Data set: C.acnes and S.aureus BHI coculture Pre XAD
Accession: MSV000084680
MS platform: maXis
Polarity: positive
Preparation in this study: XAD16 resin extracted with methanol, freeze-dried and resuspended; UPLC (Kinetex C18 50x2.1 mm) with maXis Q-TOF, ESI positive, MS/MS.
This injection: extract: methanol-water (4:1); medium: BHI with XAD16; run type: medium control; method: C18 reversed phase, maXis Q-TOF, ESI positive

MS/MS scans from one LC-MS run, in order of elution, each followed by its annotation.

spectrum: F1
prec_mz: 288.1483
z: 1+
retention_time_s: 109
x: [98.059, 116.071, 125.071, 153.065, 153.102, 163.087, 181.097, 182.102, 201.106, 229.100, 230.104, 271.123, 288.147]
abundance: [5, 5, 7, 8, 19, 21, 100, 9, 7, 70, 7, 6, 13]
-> Ion C11H22N5O2S+, likely [M+H]+ of C11H21N5O2S; structure open.
Ranked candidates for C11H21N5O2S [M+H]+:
- 0.20 CSCCC1NC(=O)C(CCCNC(=N)N)NC1=O (in silico)
- 0.80 not listed

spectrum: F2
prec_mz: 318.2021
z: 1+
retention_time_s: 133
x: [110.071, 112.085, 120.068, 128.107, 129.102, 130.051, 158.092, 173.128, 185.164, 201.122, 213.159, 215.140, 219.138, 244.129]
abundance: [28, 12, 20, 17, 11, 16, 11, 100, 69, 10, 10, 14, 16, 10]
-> Fragment formulas: 185.164 C10H21N2O+, 173.128 C8H17N2O2+, 110.071 C5H8N3+. Ion C14H28N3O5+, likely [M+H]+ of C14H27N3O5; structure open.

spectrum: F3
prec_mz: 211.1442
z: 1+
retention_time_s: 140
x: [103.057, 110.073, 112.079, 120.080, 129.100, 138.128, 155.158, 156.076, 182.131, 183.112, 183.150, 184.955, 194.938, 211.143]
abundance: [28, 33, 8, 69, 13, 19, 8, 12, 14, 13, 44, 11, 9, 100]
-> Peaks explained: 183.150 C10H19N2O+, 138.128 C9H16N+, 120.080 C8H10N+. The ion is C11H19N2O2+.

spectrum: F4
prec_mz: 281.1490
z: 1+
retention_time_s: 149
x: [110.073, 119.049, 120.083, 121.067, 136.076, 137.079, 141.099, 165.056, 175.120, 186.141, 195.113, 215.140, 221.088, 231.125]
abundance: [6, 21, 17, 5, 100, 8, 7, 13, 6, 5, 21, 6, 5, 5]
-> Ion C14H21N2O4+, likely [M+H]+ of C14H20N2O4; structure open.

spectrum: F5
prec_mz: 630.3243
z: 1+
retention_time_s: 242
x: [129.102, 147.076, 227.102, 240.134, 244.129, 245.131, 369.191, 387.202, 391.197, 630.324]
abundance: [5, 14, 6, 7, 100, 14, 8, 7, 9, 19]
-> Main product ions: 391.197 C19H27N4O5+, 240.134 C11H18N3O3+, 147.076 C5H11N2O3+, 129.102 C6H13N2O+. Ion C30H44N7O8+, likely [M+H]+ of C30H43N7O8; structure open. Class: Polypeptides.
Ranked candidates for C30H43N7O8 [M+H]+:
- 0.23 NCCCCC(NC(=O)C1CCC(=O)N1)C(=O)NC(Cc1ccccc1)C(=O)N1CCCC1C(=O)NC(CCC(N)=O)C(=O)O (in silico)
- 0.77 not listed

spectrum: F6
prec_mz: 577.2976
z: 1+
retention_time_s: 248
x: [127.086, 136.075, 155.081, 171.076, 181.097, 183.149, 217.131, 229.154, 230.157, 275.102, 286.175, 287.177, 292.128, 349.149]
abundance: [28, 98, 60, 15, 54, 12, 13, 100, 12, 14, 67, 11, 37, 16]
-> Ion C27H41N6O8+, likely [M+H]+ of C27H40N6O8; structure open. Class: Polypeptides.

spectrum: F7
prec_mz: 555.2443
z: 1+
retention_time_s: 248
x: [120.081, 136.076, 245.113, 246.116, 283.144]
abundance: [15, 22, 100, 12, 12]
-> The ion is C28H35N4O8+.

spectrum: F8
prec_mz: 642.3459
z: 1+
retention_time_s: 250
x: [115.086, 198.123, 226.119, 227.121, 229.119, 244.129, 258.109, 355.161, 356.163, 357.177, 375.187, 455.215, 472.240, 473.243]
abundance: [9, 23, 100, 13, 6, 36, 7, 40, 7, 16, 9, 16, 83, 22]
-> Ion C28H48N7O10+, likely [M+H]+ of C28H47N7O10; structure open.
